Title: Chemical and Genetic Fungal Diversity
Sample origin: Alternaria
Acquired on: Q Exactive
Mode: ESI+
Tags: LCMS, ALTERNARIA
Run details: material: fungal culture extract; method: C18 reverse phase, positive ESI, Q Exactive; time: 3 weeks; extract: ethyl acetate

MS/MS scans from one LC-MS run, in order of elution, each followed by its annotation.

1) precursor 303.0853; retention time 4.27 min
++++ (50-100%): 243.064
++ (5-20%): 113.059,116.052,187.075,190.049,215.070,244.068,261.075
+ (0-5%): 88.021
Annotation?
Ion formula C16H15O6+; adduct and structure open. Estimated probability 1.00.
Annotated peaks: m/z 113.059 C6H9O2+ | m/z 187.075 C12H11O2+ | m/z 215.070 C13H11O3+ | m/z 243.064 C14H11O4+ | m/z 261.075 C14H13O5+

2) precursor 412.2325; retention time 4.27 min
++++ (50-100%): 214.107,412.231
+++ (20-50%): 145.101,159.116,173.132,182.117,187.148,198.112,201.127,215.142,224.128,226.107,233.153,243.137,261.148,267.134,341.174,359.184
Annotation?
Ion formula C21H34NO7+; adduct and structure open. Estimated probability 0.96.
Annotated peaks: m/z 145.101 C11H13+ | m/z 159.116 C12H15+ | m/z 173.132 C13H17+ | m/z 182.117 C10H16NO2+ | m/z 187.148 C14H19+ | m/z 198.112 C10H16NO3+ | m/z 201.127 C14H17O+ | m/z 214.107 C10H16NO4+ | m/z 215.142 C15H19O+ | m/z 224.128 C12H18NO3+ | m/z 226.107 C11H16NO4+ | m/z 233.153 C15H21O2+ | m/z 261.148 C16H21O3+ | m/z 341.174 C21H25O4+ | m/z 359.184 C21H27O5+ | m/z 412.231 C21H34NO7+ precursor

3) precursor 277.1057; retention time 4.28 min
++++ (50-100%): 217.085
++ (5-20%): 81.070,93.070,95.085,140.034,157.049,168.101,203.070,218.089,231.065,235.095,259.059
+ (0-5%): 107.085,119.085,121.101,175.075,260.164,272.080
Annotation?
C15H17O5+; most likely C15H16O5 as [M+H]+. No structure assigned. Estimated probability 0.91.
Annotated peaks: m/z 81.070 C6H9+ | m/z 93.070 C7H9+ | m/z 95.085 C7H11+ | m/z 107.085 C8H11+ | m/z 157.049 C7H9O4+ | m/z 203.070 C12H11O3+ | m/z 217.085 C13H13O3+ | m/z 231.065 C13H11O4+ | m/z 235.095 C13H15O4+

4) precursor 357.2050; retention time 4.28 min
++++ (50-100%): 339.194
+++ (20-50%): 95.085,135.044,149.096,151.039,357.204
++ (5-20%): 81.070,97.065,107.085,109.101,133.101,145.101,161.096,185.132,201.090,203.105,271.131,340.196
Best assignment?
Ion formula C22H29O4+; adduct and structure open. Estimated probability 1.00.
Annotated peaks: m/z 81.070 C6H9+ | m/z 95.085 C7H11+ | m/z 97.065 C6H9O+ | m/z 107.085 C8H11+ | m/z 109.101 C8H13+ | m/z 133.101 C10H13+ | m/z 135.044 C8H7O2+ | m/z 145.101 C11H13+ | m/z 149.096 C10H13O+ | m/z 151.039 C8H7O3+ | m/z 161.096 C11H13O+ | m/z 185.132 C14H17+ | m/z 201.090 C13H13O2+ | m/z 271.131 C17H19O3+ | m/z 339.194 C22H27O3+ | m/z 357.204 C22H29O4+ precursor

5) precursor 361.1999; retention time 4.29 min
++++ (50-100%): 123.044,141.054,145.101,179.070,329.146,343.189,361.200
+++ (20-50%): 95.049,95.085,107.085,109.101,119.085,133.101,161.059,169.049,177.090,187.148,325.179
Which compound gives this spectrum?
Ion formula C21H29O5+; adduct and structure open. Estimated probability 1.00.
Annotated peaks: m/z 95.049 C6H7O+ | m/z 95.085 C7H11+ | m/z 107.085 C8H11+ | m/z 109.101 C8H13+ | m/z 119.085 C9H11+ | m/z 123.044 C7H7O2+ | m/z 133.101 C10H13+ | m/z 141.054 C7H9O3+ | m/z 145.101 C11H13+ | m/z 161.059 C10H9O2+ | m/z 169.049 C8H9O4+ | m/z 177.090 C11H13O2+ | m/z 179.070 C10H11O3+ | m/z 187.148 C14H19+ | m/z 325.179 C21H25O3+ | m/z 343.189 C21H27O4+ | m/z 361.200 C21H29O5+ precursor

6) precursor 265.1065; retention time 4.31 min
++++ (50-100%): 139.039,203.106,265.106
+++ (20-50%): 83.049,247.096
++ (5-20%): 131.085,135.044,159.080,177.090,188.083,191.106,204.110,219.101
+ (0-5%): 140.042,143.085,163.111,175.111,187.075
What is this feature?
Ion formula C14H17O5+; adduct and structure open. Estimated probability 1.00.
Annotated peaks: m/z 83.049 C5H7O+ | m/z 131.085 C10H11+ | m/z 135.044 C8H7O2+ | m/z 139.039 C7H7O3+ | m/z 143.085 C11H11+ | m/z 159.080 C11H11O+ | m/z 163.111 C11H15O+ | m/z 177.090 C11H13O2+ | m/z 187.075 C12H11O2+ | m/z 191.106 C12H15O2+ | m/z 203.106 C13H15O2+ | m/z 219.101 C13H15O3+ | m/z 247.096 C14H15O4+ | m/z 265.106 C14H17O5+ precursor

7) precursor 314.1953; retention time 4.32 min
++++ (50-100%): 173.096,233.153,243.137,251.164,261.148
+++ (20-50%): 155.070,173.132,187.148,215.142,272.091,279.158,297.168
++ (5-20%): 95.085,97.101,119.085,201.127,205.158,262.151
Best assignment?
Ion formula C16H28NO5+; adduct and structure open. Estimated probability 1.00.
Annotated peaks: m/z 95.085 C7H11+ | m/z 97.101 C7H13+ | m/z 119.085 C9H11+ | m/z 155.070 C8H11O3+ | m/z 173.132 C13H17+ | m/z 187.148 C14H19+ | m/z 201.127 C14H17O+ | m/z 205.158 C14H21O+ | m/z 215.142 C15H19O+ | m/z 233.153 C15H21O2+ | m/z 243.137 C16H19O2+ | m/z 251.164 C15H23O3+ | m/z 261.148 C16H21O3+ | m/z 279.158 C16H23O4+ | m/z 297.168 C16H25O5+

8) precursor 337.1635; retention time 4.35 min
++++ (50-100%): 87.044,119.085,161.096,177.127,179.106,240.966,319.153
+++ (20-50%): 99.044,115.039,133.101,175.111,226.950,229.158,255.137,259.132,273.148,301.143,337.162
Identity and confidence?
C18H25O6+; most likely C18H24O6 as [M+H]+. No structure assigned. Estimated probability 0.74.
Structure candidates for C18H24O6 [M+H]+, most likely first: Dihydrotetrodecamycin, CC1OC(=O)C2=C1OC1C(O)C3(O)CCCCC3C(C)(C2=O)C1C 5% | CC(CCC(=O)O)C1=CCC2(C)OC3=C(CC12)C(=O)C(O)CC3O (in silico) 3% | something else 92%
Annotated peaks: m/z 87.044 C4H7O2+ | m/z 99.044 C5H7O2+ | m/z 115.039 C5H7O3+ | m/z 119.085 C9H11+ | m/z 133.101 C10H13+ | m/z 161.096 C11H13O+ | m/z 175.111 C12H15O+ | m/z 177.127 C12H17O+ | m/z 179.106 C11H15O2+ | m/z 229.158 C16H21O+ | m/z 255.137 C17H19O2+ | m/z 259.132 C16H19O3+ | m/z 273.148 C17H21O3+ | m/z 301.143 C18H21O4+ | m/z 319.153 C18H23O5+ | m/z 337.162 C18H25O6+ precursor

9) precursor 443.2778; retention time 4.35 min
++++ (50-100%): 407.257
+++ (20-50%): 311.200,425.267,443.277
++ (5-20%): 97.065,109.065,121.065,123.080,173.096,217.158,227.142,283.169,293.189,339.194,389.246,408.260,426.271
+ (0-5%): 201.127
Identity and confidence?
Ion formula C27H39O5+; adduct and structure open. Estimated probability 1.00.
Annotated peaks: m/z 97.065 C6H9O+ | m/z 109.065 C7H9O+ | m/z 121.065 C8H9O+ | m/z 123.080 C8H11O+ | m/z 173.096 C12H13O+ | m/z 201.127 C14H17O+ | m/z 217.158 C15H21O+ | m/z 227.142 C16H19O+ | m/z 283.169 C19H23O2+ | m/z 293.189 C21H25O+ | m/z 311.200 C21H27O2+ | m/z 339.194 C22H27O3+ | m/z 389.246 C27H33O2+ | m/z 407.257 C27H35O3+ | m/z 425.267 C27H37O4+ | m/z 443.277 C27H39O5+ precursor

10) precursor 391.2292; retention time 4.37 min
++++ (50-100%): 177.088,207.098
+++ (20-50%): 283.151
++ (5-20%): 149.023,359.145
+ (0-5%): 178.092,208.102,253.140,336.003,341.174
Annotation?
[M+H]+, C15H30N6O6, COCN(COC)c1nc(N(COC)COC)nc(N(COC)COC)n1, Hexa(methoxymethyl)melamine [level 2]. Belongs to Organonitrogen compounds.
Annotated peaks: m/z 177.088 C7H9N6+ | m/z 207.098 C8H11N6O+

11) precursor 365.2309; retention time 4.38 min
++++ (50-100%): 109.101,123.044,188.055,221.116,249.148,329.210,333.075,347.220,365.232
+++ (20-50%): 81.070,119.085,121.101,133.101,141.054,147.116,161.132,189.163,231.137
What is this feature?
Ion formula C21H33O5+; adduct and structure open. Likely class: Prenol lipids. Estimated probability 1.00.
Annotated peaks: m/z 81.070 C6H9+ | m/z 109.101 C8H13+ | m/z 119.085 C9H11+ | m/z 121.101 C9H13+ | m/z 123.044 C7H7O2+ | m/z 133.101 C10H13+ | m/z 141.054 C7H9O3+ | m/z 147.116 C11H15+ | m/z 161.132 C12H17+ | m/z 189.163 C14H21+ | m/z 221.116 C13H17O3+ | m/z 231.137 C15H19O2+ | m/z 249.148 C15H21O3+ | m/z 329.210 C21H29O3+ | m/z 347.220 C21H31O4+ | m/z 365.232 C21H33O5+ precursor

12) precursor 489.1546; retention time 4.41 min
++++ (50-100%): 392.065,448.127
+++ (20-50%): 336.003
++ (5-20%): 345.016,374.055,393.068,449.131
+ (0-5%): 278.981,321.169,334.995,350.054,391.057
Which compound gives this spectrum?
Unknown.

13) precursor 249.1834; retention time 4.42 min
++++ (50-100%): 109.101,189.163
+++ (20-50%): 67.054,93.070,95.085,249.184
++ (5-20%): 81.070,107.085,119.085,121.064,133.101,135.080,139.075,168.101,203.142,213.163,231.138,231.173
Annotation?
Ion formula C16H25O2+; adduct and structure open. Estimated probability 1.00.
Annotated peaks: m/z 67.054 C5H7+ | m/z 81.070 C6H9+ | m/z 93.070 C7H9+ | m/z 95.085 C7H11+ | m/z 107.085 C8H11+ | m/z 109.101 C8H13+ | m/z 119.085 C9H11+ | m/z 121.064 C8H9O+ | m/z 133.101 C10H13+ | m/z 135.080 C9H11O+ | m/z 139.075 C8H11O2+ | m/z 189.163 C14H21+ | m/z 203.142 C14H19O+ | m/z 213.163 C16H21+ | m/z 231.173 C16H23O+ | m/z 249.184 C16H25O2+ precursor

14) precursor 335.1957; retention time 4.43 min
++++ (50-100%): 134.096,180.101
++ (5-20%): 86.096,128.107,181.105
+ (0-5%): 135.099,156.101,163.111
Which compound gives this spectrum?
C18H27N2O4+; most likely C18H26N2O4 as [M+H]+. No structure assigned. Likely class: Carboxylic acids and derivatives. Estimated probability 1.00.
Structure candidates for C18H26N2O4 [M+H]+, most likely first: Simplicilliumtide H, CCC(C)C(NC(C)=O)C(=O)N(C)C(Cc1ccccc1)C(=O)O 24% | CC(=O)NC(CC(C)C)C(=O)N(C)C(Cc1ccccc1)C(=O)O (in silico) 6% | something else 70%
Annotated peaks: m/z 86.096 C5H12N+ | m/z 128.107 C7H14NO+ | m/z 134.096 C9H12N+ | m/z 180.101 C10H14NO2+

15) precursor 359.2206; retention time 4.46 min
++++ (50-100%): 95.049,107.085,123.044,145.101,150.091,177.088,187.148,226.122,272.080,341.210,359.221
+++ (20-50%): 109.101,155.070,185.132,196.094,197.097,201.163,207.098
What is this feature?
Ion formula C22H31O4+; adduct and structure open. Estimated probability 0.99.
Annotated peaks: m/z 95.049 C6H7O+ | m/z 107.085 C8H11+ | m/z 109.101 C8H13+ | m/z 123.044 C7H7O2+ | m/z 145.101 C11H13+ | m/z 155.070 C8H11O3+ | m/z 185.132 C14H17+ | m/z 187.148 C14H19+ | m/z 201.163 C15H21+ | m/z 341.210 C22H29O3+ | m/z 359.221 C22H31O4+ precursor

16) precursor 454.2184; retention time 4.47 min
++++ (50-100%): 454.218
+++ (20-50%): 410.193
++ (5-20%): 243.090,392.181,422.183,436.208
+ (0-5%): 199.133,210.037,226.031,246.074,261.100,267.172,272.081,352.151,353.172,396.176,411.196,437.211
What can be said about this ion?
C24H33NNaO6+; most likely C24H33NO6 as [M+Na]+. No structure assigned. Estimated probability 0.94.
Annotated peaks: m/z 199.133 C11H19O3+ | m/z 210.037 C7H9NNaO5+ | m/z 226.031 C7H9NNaO6+ | m/z 267.172 C17H24NaO+ | m/z 352.151 C19H23NNaO4+ | m/z 353.172 C20H26NaO4+ | m/z 392.181 C22H27NNaO4+ | m/z 396.176 C21H27NNaO5+ | m/z 410.193 C22H29NNaO5+ | m/z 436.208 C24H31NNaO5+ | m/z 454.218 C24H33NNaO6+ precursor

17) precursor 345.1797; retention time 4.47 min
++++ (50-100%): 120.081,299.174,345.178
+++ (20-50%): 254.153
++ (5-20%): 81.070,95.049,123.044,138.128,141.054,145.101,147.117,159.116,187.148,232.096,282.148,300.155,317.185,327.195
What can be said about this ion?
Ion formula C19H25N2O4+; adduct and structure open. Likely class: Carboxylic acids and derivatives. Estimated probability 0.99.
Annotated peaks: m/z 81.070 C6H9+ | m/z 95.049 C6H7O+ | m/z 120.081 C8H10N+ | m/z 123.044 C7H7O2+ | m/z 138.128 C9H16N+ | m/z 141.054 C7H9O3+ | m/z 145.101 C11H13+ | m/z 147.117 C11H15+ | m/z 159.116 C12H15+ | m/z 187.148 C14H19+ | m/z 232.096 C13H14NO3+ | m/z 254.153 C17H20NO+ | m/z 282.148 C18H20NO2+ | m/z 299.174 C18H23N2O2+ | m/z 317.185 C18H25N2O3+ | m/z 345.178 C19H25N2O4+ precursor

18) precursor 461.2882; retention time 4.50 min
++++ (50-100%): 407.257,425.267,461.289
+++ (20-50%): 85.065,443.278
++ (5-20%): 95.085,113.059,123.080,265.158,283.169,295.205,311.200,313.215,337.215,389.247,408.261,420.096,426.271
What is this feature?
Ion formula C27H41O6+; adduct and structure open. Likely class: Steroids and steroid derivatives. Estimated probability 0.98.
Annotated peaks: m/z 85.065 C5H9O+ | m/z 95.085 C7H11+ | m/z 113.059 C6H9O2+ | m/z 123.080 C8H11O+ | m/z 283.169 C19H23O2+ | m/z 295.205 C21H27O+ | m/z 311.200 C21H27O2+ | m/z 313.215 C21H29O2+ | m/z 389.247 C27H33O2+ | m/z 407.257 C27H35O3+ | m/z 425.267 C27H37O4+ | m/z 443.278 C27H39O5+ | m/z 461.289 C27H41O6+ precursor

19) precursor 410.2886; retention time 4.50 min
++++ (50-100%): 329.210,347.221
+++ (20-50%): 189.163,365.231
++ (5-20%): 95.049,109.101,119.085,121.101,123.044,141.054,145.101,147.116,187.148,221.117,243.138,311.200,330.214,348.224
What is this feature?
C23H40NO5+; most likely C23H36O5 as [M+NH4]+. No structure assigned. Likely class: Prenol lipids. Estimated probability 0.96.
Annotated peaks: m/z 95.049 C6H7O+ | m/z 109.101 C8H13+ | m/z 119.085 C9H11+ | m/z 121.101 C9H13+ | m/z 123.044 C7H7O2+ | m/z 141.054 C7H9O3+ | m/z 145.101 C11H13+ | m/z 147.116 C11H15+ | m/z 187.148 C14H19+ | m/z 189.163 C14H21+ | m/z 221.117 C13H17O3+ | m/z 311.200 C21H27O2+ | m/z 329.210 C21H29O3+ | m/z 347.221 C21H31O4+ | m/z 365.231 C21H33O5+

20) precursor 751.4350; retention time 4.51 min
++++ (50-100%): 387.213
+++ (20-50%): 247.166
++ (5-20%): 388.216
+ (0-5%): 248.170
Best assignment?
No confident match or formula.

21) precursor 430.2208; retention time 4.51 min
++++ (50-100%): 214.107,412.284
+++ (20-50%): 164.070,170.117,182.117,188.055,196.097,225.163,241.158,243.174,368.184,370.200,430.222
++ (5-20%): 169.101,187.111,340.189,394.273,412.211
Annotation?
C24H32NO6+; most likely C24H31NO6 as [M+H]+. No structure assigned. Estimated probability 0.95.
Annotated peaks: m/z 164.070 C9H10NO2+ | m/z 169.101 C13H13+ | m/z 170.117 C9H16NO2+ | m/z 182.117 C10H16NO2+ | m/z 187.111 C13H15O+ | m/z 188.055 C7H10NO5+ | m/z 196.097 C10H14NO3+ | m/z 214.107 C10H16NO4+ | m/z 225.163 C17H21+ | m/z 241.158 C17H21O+ | m/z 243.174 C17H23O+ | m/z 340.189 C21H26NO3+ | m/z 368.184 C22H26NO4+ | m/z 370.200 C22H28NO4+ | m/z 412.211 C24H30NO5+ | m/z 430.222 C24H32NO6+ precursor

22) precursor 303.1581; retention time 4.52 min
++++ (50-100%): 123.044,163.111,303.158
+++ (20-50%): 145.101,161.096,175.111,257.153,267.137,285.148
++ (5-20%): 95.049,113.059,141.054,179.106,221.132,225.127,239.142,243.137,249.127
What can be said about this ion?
Ion formula C18H23O4+; adduct and structure open. Estimated probability 1.00.
Annotated peaks: m/z 95.049 C6H7O+ | m/z 113.059 C6H9O2+ | m/z 123.044 C7H7O2+ | m/z 141.054 C7H9O3+ | m/z 145.101 C11H13+ | m/z 161.096 C11H13O+ | m/z 163.111 C11H15O+ | m/z 175.111 C12H15O+ | m/z 179.106 C11H15O2+ | m/z 221.132 C17H17+ | m/z 225.127 C16H17O+ | m/z 239.142 C17H19O+ | m/z 243.137 C16H19O2+ | m/z 249.127 C18H17O+ | m/z 257.153 C17H21O2+ | m/z 267.137 C18H19O2+ | m/z 285.148 C18H21O3+ | m/z 303.158 C18H23O4+ precursor

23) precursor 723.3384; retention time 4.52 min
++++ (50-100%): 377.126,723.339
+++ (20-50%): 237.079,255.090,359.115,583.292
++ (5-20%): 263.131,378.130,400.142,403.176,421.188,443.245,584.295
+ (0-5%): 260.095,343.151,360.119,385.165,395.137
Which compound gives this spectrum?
Unassigned.

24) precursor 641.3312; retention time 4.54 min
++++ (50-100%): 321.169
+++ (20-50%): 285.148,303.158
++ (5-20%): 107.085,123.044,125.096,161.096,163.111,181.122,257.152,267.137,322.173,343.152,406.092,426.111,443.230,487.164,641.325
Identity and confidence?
Ion formula C36H49O10+; adduct and structure open. Estimated probability 0.93.
Annotated peaks: m/z 107.085 C8H11+ | m/z 123.044 C7H7O2+ | m/z 125.096 C8H13O+ | m/z 161.096 C11H13O+ | m/z 163.111 C11H15O+ | m/z 181.122 C11H17O2+ | m/z 257.152 C17H21O2+ | m/z 267.137 C18H19O2+ | m/z 285.148 C18H21O3+ | m/z 303.158 C18H23O4+ | m/z 321.169 C18H25O5+ | m/z 641.325 C36H49O10+ precursor

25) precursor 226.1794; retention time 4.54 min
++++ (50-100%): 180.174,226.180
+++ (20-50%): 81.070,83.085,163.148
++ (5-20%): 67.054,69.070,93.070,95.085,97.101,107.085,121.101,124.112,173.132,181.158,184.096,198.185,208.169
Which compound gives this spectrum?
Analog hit: FA 13:1;O2 | [M+H-H2O]+ | delta -0.9840 | +HN -O. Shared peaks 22, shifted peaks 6. That gives C13H24NO2+. Treat the relationship as a lead only.
Annotated peaks: m/z 67.054 C5H7+ | m/z 69.070 C5H9+ | m/z 81.070 C6H9+ | m/z 83.085 C6H11+ | m/z 93.070 C7H9+ | m/z 95.085 C7H11+ | m/z 97.101 C7H13+ | m/z 107.085 C8H11+ | m/z 121.101 C9H13+ | m/z 124.112 C8H14N+ | m/z 163.148 C12H19+ | m/z 180.174 C12H22N+ | m/z 181.158 C12H21O+ | m/z 226.180 C13H24NO2+ precursor

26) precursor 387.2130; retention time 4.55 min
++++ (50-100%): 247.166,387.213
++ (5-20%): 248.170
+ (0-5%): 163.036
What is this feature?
C21H32NaO5+; most likely C21H32O5 as [M+Na]+. No structure assigned. Estimated probability 0.98.
Structure candidates for C21H32O5 [M+Na]+, most likely first: Talarolutin B, CC1CC(=O)C2=C(O1)OC1(C)CCC3C(C)(C)C(O)CC(O)C3(C)C1C2 22% | Tricycloalternarene 6a, CC(CCC(O)C(C)(C)O)C1=CCC2(C)OC3=C(CC12)C(=O)CCC3O 11% | Tricycloalternarene E, CC(CO)CCCC(C)C1=CCC2(C)OC3=C(CC12O)C(=O)C(O)CC3 11% | Tricycloalternarene 6b, CC(CCC(O)C(C)(C)O)C1=CCC2(C)OC3=C(CC12)C(=O)C(O)CC3 8% | something else 48%
Annotated peaks: m/z 247.166 C14H24NaO2+ | m/z 387.213 C21H32NaO5+ precursor

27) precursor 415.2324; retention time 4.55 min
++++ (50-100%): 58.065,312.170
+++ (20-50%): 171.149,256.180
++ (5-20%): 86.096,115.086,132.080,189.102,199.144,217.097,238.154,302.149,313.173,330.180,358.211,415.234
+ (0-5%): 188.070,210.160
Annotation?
Tentoxin, C22H30N4O4, [M+H]+, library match (level 2). SMILES CC(C)CC1NC(=O)C(C)N(C)C(=O)CNC(=O)C(=Cc2ccccc2)N(C)C1=O Stereochemistry is not determined. (Carboxylic acids and derivatives).
Annotated peaks: m/z 58.065 C3H8N+ | m/z 86.096 C5H12N+ | m/z 115.086 C5H11N2O+ | m/z 132.080 C9H10N+ | m/z 171.149 C9H19N2O+ | m/z 188.070 C11H10NO2+ | m/z 189.102 C11H13N2O+ | m/z 199.144 C10H19N2O2+ | m/z 210.160 C11H20N3O+ | m/z 217.097 C12H13N2O2+ | m/z 238.154 C12H20N3O2+ | m/z 256.180 C16H22N3+ | m/z 302.149 C16H20N3O3+ | m/z 312.170 C18H22N3O2+ | m/z 330.180 C18H24N3O3+ | m/z 358.211 C20H28N3O3+ | m/z 415.234 C22H31N4O4+ precursor

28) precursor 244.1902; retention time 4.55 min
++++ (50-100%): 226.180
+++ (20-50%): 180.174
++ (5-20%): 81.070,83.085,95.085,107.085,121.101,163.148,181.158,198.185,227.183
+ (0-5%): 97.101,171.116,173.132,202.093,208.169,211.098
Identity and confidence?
C13H26NO3+; most likely C13H25NO3 as [M+H]+. No structure assigned. Likely class: Fatty Acyls. Estimated probability 0.98.
Structure candidates for C13H25NO3 [M+H]+, most likely first: 13-amino-13-oxotridecanoic acid, NC(=O)CCCCCCCCCCCC(=O)O (in silico) 21% | something else 79%
Annotated peaks: m/z 81.070 C6H9+ | m/z 83.085 C6H11+ | m/z 95.085 C7H11+ | m/z 97.101 C7H13+ | m/z 107.085 C8H11+ | m/z 121.101 C9H13+ | m/z 163.148 C12H19+ | m/z 173.132 C13H17+ | m/z 180.174 C12H22N+ | m/z 181.158 C12H21O+ | m/z 198.185 C12H24NO+ | m/z 226.180 C13H24NO2+

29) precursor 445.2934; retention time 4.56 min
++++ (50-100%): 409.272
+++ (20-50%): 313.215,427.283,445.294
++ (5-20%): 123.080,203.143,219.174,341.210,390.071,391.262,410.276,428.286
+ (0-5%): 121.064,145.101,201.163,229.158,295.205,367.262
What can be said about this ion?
Ion formula C27H41O5+; adduct and structure open. Estimated probability 1.00.
Annotated peaks: m/z 121.064 C8H9O+ | m/z 123.080 C8H11O+ | m/z 145.101 C11H13+ | m/z 203.143 C14H19O+ | m/z 219.174 C15H23O+ | m/z 229.158 C16H21O+ | m/z 295.205 C21H27O+ | m/z 313.215 C21H29O2+ | m/z 341.210 C22H29O3+ | m/z 367.262 C25H35O2+ | m/z 391.262 C27H35O2+ | m/z 409.272 C27H37O3+ | m/z 427.283 C27H39O4+ | m/z 445.294 C27H41O5+ precursor
